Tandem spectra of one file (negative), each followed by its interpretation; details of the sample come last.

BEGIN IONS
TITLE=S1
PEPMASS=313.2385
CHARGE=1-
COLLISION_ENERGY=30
58.0061 8
99.0814 67 C6H11O-
127.0762 15 C7H11O2-
129.0920 153 C7H13O2-
171.1020 7
183.1388 287 C11H19O2-
184.1422 14
195.1387 28 C12H19O2-
201.1131 39
277.2170 31 C18H29O2-
295.2277 82 C18H31O3-
296.2323 8
313.2383 999 precursor
END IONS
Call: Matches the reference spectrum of FA 18:1;O2: C18H34O4, ion [M-H]-. Class: fatty acid. Elutes at 12.8 min.

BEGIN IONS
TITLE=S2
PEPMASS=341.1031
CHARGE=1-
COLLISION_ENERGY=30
121.0294 999 C7H5O2-
149.0606 71 C9H9O2-
341.1032 424 precursor
END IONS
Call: C19H17O6-; most likely C19H18O6 as [M-H]-. No structure assigned. Estimated probability 0.85. Elutes at 12.8 min.

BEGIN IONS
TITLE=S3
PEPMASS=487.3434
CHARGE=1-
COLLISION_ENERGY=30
51.0718 15
148.1476 14
258.7926 18
457.3321 271 C29H45O4-
458.3362 35
487.3429 999 precursor
END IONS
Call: The ion is C30H47O5-. Estimated probability 0.98. Elutes at 12.8 min.

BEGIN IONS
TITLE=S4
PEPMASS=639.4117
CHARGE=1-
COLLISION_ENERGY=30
59.0139 114 C2H3O2-
67.9648 170
71.0138 124 C3H3O2-
75.0089 110 C2H3O3-
85.0294 228 C4H5O2-
99.0089 75 C4H3O3-
113.0243 363 C5H5O3-
124.0168 109 C6H4O3-•
150.0686 247 C9H10O2-•
175.0253 102 C6H7O6-
448.3548 71 C28H48O4-•
462.3730 88
463.3792 234 C29H51O4-
639.4111 999 precursor
END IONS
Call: The ion is C35H59O10-. Estimated probability 0.98. Elutes at 12.9 min.

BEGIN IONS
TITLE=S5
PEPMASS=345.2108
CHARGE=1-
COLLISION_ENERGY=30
74.9404 22
74.9909 70 C2H3OS-
79.0198 25 C5H3O-
80.9691 24
129.0743 84 C7H13S-
147.0850 54 C7H15OS-
156.8044 31
171.1029 31 C9H15O3-
179.1147 24
197.1184 259 C11H17O3-
227.1109 71 C12H19O2S-
293.2119 49 C18H29O3-
327.2020 33
345.2105 999 precursor
END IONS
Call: The ion is C18H33O4S-. Likely class: Fatty Acyls. Estimated probability 1.00. Elutes at 12.9 min.

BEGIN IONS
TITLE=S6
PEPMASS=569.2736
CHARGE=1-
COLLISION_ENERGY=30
61.9884 331
78.9591 174 O3P-
96.9693 55 H2O4P-
152.9956 454 C3H6O5P-
241.0115 286 C6H10O8P-
253.2169 732 C16H29O2-
282.9278 41
284.2695 48
308.1646 42
315.0487 139 C9H16O10P-
479.2026 39
569.2706 999 precursor
END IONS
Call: Fragments are those of a lysophosphatidylinositol. Mass fits LPI 16:1, C25H47O12P, as [M-H]-. Elutes at 12.9 min.

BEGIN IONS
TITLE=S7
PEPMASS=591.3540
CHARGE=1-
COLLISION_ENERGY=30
57.0344 21 C3H5O-
59.0139 41 C2H3O2-
61.9883 70
71.0138 129 C3H3O2-
72.9928 29 C2HO3-
75.0087 287 C2H3O3-
84.0090 98
85.0294 166 C4H5O2-
87.0086 52 C3H3O3-
95.0138 20 C5H3O2-
99.0086 17 C4H3O3-
113.0243 125 C5H5O3-
529.3543 44 C32H49O6-
591.3535 999 precursor
END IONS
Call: The ion is C33H51O9-. Estimated probability 0.95. Elutes at 12.9 min.

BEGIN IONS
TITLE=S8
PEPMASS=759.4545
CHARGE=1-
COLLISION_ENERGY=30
57.0345 18 C3H5O-
61.9885 21
71.0138 25 C3H3O2-
75.0087 196 C2H3O3-
85.0294 194 C4H5O2-
87.0085 19 C3H3O3-
97.0297 20 C5H5O2-
99.0082 18 C4H3O3-
113.0243 165 C5H5O3-
116.0114 30
125.0244 42 C6H5O3-
169.1269 19
175.0252 18 C6H7O6-
759.4534 999 precursor
END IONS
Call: Level 4: C39H67O14-. Elutes at 12.9 min.

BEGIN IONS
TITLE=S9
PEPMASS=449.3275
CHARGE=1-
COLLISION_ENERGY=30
73.0295 769 C3H5O2-
253.2179 15
281.2483 21
355.2649 20
357.2798 54 C24H37O2-
375.2910 36 C24H39O3-
449.3272 999 precursor
END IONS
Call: The ion is C27H45O5-. Likely class: Steroids and steroid derivatives. Estimated probability 1.00. Elutes at 12.9 min.

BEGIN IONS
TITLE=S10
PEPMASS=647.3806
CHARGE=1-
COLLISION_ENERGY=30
57.0344 19 C3H5O-
67.9215 17
71.0138 18 C3H3O2-
71.9298 16
71.9343 55
75.0087 188 C2H3O3-
78.9590 18
85.0294 175 C4H5O2-
113.0243 169 C5H5O3-
116.0116 21
157.0141 23 C6H5O5-
423.3279 23 C29H43O2-
471.3474 81 C30H47O4-
647.3796 999 precursor
END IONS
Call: [M-H]- of Olean-12-en-28-oic acid, 3-(beta-D-glucopyranuronosyloxy)-23-hydroxy-, (3beta,5xi,9xi,18xi)- (C36H56O10); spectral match. CC1(C)CCC2(C(=O)O)CCC3(C)C(=CCC4C5(C)CCC(OC6OC(C(=O)O)C(O)C(O)C6O)C(C)(CO)C5CCC43C)C2C1 Stereochemistry is not determined. Belongs to Lipids and lipid-like molecules > Prenol lipids. Elutes at 12.9 min.

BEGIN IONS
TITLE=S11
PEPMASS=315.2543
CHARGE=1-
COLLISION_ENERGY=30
117.1290 5
127.1125 13 C8H15O-
141.1283 15 C9H17O-
143.1073 9
171.1027 19 C9H15O3-
222.1781 6
222.9602 6
279.2335 12 C18H31O2-
295.2282 8
297.2427 71 C18H33O3-
313.2381 55
315.2540 999 precursor
END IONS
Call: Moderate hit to 9,10-Dihydroxystearic acid, C(CCCCCCC)C(O)C(O)CCCCCCCC(=O)O; C18H36O4 as [M-H]-. The formula is firmer than the structure. Shorthand FA 18:0;O2. The spectrum does not place double bonds or branches. Elutes at 13.0 min.

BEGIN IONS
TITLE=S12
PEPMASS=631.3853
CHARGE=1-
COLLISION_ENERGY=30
59.0137 65 C2H3O2-
61.9883 38
71.0137 74 C3H3O2-
75.0086 35
85.0295 184 C4H5O2-
95.0136 49 C5H3O2-
99.0089 74 C4H3O3-
103.0035 35
113.0244 408 C5H5O3-
117.0190 30
175.0248 220 C6H7O6-
455.3532 999 C30H47O3-
456.3571 153
631.3871 465 precursor
END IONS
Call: The ion is C36H55O9-. Estimated probability 0.99. Elutes at 13.0 min.

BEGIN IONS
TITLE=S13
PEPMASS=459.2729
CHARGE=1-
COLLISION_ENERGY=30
51.0320 66
391.2850 735 C24H39O4-
392.2881 69
409.2950 58
413.2667 24
459.2724 999 precursor
END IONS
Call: The ion is C25H40NaO6-. Another ion of the same compound would help confirm this. Estimated probability 0.98. Elutes at 13.0 min.

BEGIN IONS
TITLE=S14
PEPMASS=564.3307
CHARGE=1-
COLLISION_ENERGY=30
56.0368 42
78.9591 32
153.9370 22
242.0795 27
279.2326 999 C18H31O2-
280.2358 89
504.3095 600 C25H47NO7P-
504.3821 42
505.3127 52
564.3300 63 precursor
END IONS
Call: Lipid: LPC 18:2 (C26H50NO7P, [M+HCOO]-). Elutes at 13.0 min.

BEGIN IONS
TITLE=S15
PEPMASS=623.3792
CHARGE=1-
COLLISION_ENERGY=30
59.0137 67 C2H3O2-
71.0137 108 C3H3O2-
75.0087 211 C2H3O3-
85.0294 241 C4H5O2-
87.0085 68 C3H3O3-
95.0135 76 C5H3O2-
99.0086 86 C4H3O3-
113.0243 379 C5H5O3-
117.0191 61 C4H5O4-
149.0607 334 C9H9O2-
175.0246 108 C6H7O6-
176.0839 75 C11H12O2-•
447.3476 71 C28H47O4-
623.3785 999 precursor
END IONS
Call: C34H55O10-; most likely C34H56O10 as [M-H]-. No structure assigned. Estimated probability 0.93. Elutes at 13.0 min.

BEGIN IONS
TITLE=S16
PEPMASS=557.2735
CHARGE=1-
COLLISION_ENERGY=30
53.0377 35
61.9216 43
78.9590 181 O3P-
96.9695 75 H2O4P-
111.9225 37
152.9959 416 C3H6O5P-
241.0108 245 C6H10O8P-
241.2174 706 C15H29O2-
242.2208 46
315.0497 109
322.0898 40
377.2082 49
557.2719 999 precursor
END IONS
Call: LPI 15:0, C24H47O12P, [M-H]-; lysophosphatidylinositol by its class-specific fragments. Elutes at 13.0 min.

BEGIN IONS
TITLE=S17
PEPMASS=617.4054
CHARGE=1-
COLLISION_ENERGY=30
57.0345 19 C3H5O-
59.0138 15 C2H3O2-
71.0138 17 C3H3O2-
72.9931 10 C2HO3-
75.0087 196 C2H3O3-
85.0294 151 C4H5O2-
95.0138 22 C5H3O2-
99.0087 11 C4H3O3-
112.0163 10
113.0243 96 C5H5O3-
129.0191 11 C5H5O4-
157.0141 16 C6H5O5-
599.3932 10 C36H55O7-
617.4052 999 precursor
END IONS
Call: C36H57O8-; most likely C36H58O8 as [M-H]-. No structure assigned. Estimated probability 0.93. Elutes at 13.1 min.

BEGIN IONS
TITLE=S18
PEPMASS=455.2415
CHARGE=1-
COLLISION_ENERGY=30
78.9588 42 O3P-
149.0604 30
152.9954 222 C3H6O5P-
227.0323 47 C6H12O7P-
227.2016 999 C14H27O2-
228.2050 55
455.2408 606 precursor
END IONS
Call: Lipid: LPG 14:0 (C20H41O9P, [M-H]-). Elutes at 13.1 min.

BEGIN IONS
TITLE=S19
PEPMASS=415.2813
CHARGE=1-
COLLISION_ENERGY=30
74.0247 172 C2H4NO2-
87.0562 234 C3H7N2O-
99.0563 289 C4H7N2O-
104.0352 55 C3H6NO3-
117.0669 89 C4H9N2O2-
129.0669 126 C5H9N2O2-
131.0461 51 C4H7N2O3-
141.0668 173 C6H9N2O2-
159.0776 41 C6H11N2O3-
173.0562 176 C6H9N2O4-
279.2343 30
367.2591 39 C20H35N2O4-
385.2715 146 C20H37N2O5-
415.2807 999 precursor
END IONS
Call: C21H39N2O6-; most likely C21H40N2O6 as [M-H]-. No structure assigned. Likely class: Carboxylic acids and derivatives. Estimated probability 0.99. Elutes at 13.1 min.
Chance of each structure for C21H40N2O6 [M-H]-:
CCCCCCCCCCCCCC(O)CC(=O)NCC(=O)NC(CO)C(=O)O (in silico), p=0.15
CC(C)CCCCCCCCCCC(O)CC(=O)NCC(=O)NC(CO)C(=O)O (in silico), p=0.03
not listed, p=0.82

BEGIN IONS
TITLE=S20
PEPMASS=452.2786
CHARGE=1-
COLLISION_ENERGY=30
78.9590 24
214.0484 24
255.2326 999 C16H31O2-
256.2362 62
452.2778 345 precursor
END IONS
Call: Lipid: LPE 16:0 (C21H44NO7P, [M-H]-). Elutes at 13.2 min.

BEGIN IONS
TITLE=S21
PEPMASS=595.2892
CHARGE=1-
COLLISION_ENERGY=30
78.9590 191 O3P-
96.9694 55 H2O4P-
152.9957 425 C3H6O5P-
223.0017 24
241.0119 321 C6H10O8P-
279.2327 612 C18H31O2-
280.2365 50
315.0492 128 C9H16O10P-
415.2265 34 C21H36O6P-
595.2891 999 precursor
END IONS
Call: Fragments are those of a lysophosphatidylinositol. Mass fits LPI 18:2, C27H49O12P, as [M-H]-. Elutes at 13.2 min.

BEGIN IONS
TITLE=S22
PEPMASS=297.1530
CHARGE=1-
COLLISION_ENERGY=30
99.9259 6
141.9594 11
145.9830 9
183.0118 132 C8H7O3S-
184.0174 6
185.9483 11
197.0283 8 C9H9O3S-
256.9023 6
282.0212 5
297.1527 999 precursor
END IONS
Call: C16H25O3S-; most likely C16H26O3S as [M-H]-. No structure assigned. Likely class: Benzene and substituted derivatives. Estimated probability 0.98. Elutes at 13.2 min.
Chance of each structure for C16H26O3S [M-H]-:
4-decan-5-ylbenzenesulfonic acid, CCCCCC(CCCC)c1ccc(S(=O)(=O)O)cc1, p=0.10
not listed, p=0.90

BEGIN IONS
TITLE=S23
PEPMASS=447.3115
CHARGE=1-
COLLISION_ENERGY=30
69.0342 9 C4H5O-
83.0502 11 C5H7O-
207.1388 22 C13H19O2-
247.2060 19 C17H27O-
261.2222 12 C18H29O-
273.2205 11
285.2226 9 C20H29O-
329.2475 17 C22H33O2-
355.3013 24 C25H39O-
383.2951 35 C26H39O2-
385.3104 69 C26H41O2-
403.3210 87 C26H43O3-
429.3023 37
447.3112 999 precursor
END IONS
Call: C27H43O5-; most likely C27H44O5 as [M-H]-. No structure assigned. Likely class: Steroids and steroid derivatives. Estimated probability 0.99. Elutes at 13.2 min.
Chance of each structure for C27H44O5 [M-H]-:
CC(=CCCC(C)C1CCC2C3C(O)CC4CC(O)CCC4(C)C3CC(O)C12C)C(=O)O, p=0.15
not listed, p=0.85

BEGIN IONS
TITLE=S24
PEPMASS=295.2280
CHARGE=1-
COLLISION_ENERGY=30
183.1394 10
185.1182 451 C10H17O3-
186.1217 17
209.1555 16
223.1697 20 C14H23O2-
277.2169 124 C18H29O2-
278.2203 12
295.2278 999 precursor
END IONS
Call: The ion is C18H31O3-. Likely class: Fatty Acyls. Estimated probability 1.00. Elutes at 13.3 min.

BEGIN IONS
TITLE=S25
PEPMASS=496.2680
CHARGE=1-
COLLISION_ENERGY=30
68.0436 29
78.9590 295 O3P-
96.9694 30 H2O4P-
152.9957 999 C3H6O5P-
171.0063 32
255.2331 24 C16H31O2-
409.2360 254 C19H38O7P-
496.2679 259 precursor
END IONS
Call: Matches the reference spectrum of LPS 16:0: C22H44NO9P, ion [M-H]-. Branching and the place of the chain on the backbone are not determined. Elutes at 13.3 min.

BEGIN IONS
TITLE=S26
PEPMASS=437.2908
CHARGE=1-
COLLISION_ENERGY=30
50.9620 24
152.9962 61
235.8516 23
255.0528 25
273.7738 25
321.2579 26
391.2856 999 C24H39O4-
392.2884 98
409.2969 115 C24H41O5-
END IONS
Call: The ion is C25H41O6-. Estimated probability 1.00. Elutes at 13.4 min.

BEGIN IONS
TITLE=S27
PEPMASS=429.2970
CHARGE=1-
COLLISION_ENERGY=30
74.0247 162 C2H4NO2-
87.0563 283 C3H7N2O-
98.0246 64 C4H4NO2-
99.0563 357 C4H7N2O-
104.0352 56 C3H6NO3-
116.0352 36 C4H6NO3-
117.0671 89 C4H9N2O2-
129.0668 120 C5H9N2O2-
131.0461 50 C4H7N2O3-
141.0669 221 C6H9N2O2-
159.0775 52 C6H11N2O3-
173.0565 222 C6H9N2O4-
399.2858 172 C21H39N2O5-
429.2968 999 precursor
END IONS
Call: C22H41N2O6-; most likely C22H42N2O6 as [M-H]-. No structure assigned. Likely class: Carboxylic acids and derivatives. Estimated probability 1.00. Elutes at 13.4 min.
Chance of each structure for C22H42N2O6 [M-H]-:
N-3-hydroxy-13-methyl-hexadecanoyl glycyl-serine, CC(C)CCCCCCCCCCCC(O)CC(=O)NCC(=O)NC(CO)C(=O)O, p=0.24
CCCCCCCCCCCCCCC(O)CC(=O)NCC(=O)NC(CO)C(=O)O (in silico), p=0.08
not listed, p=0.68

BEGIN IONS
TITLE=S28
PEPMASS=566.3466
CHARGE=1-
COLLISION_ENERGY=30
67.8833 45
67.8873 70
78.9591 22
168.0441 21
281.2484 999 C18H33O2-
282.2525 76
506.3256 403 C25H49NO7P-
507.3289 40
566.3449 58 precursor
END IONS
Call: [M+HCOO]- of LPC 18:1, C26H52NO7P (rule-based lipid annotation). The chain is known only by its carbons and double bonds. Elutes at 13.4 min.

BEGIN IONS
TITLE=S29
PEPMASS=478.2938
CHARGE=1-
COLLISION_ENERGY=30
78.9590 74 O3P-
140.0116 37
196.0380 104 C5H11NO5P-
214.0484 23
281.2482 999 C18H33O2-
282.2511 64
478.2933 479 precursor
END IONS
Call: lysophosphatidylethanolamine; LPE 18:1; C23H46NO7P; [M-H]-. Double-bond position and branching are not determined. Elutes at 13.5 min.

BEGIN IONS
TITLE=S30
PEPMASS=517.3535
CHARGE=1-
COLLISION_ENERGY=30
69.0448 149
88.9499 41
279.2918 51
415.9716 45
471.3468 999 C30H47O4-
472.3519 112
END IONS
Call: The ion is C31H49O6-. Estimated probability 0.99. Elutes at 13.5 min.

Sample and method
Mass spectrometer: Thermo Scientific Q Exactive Plus
Accession: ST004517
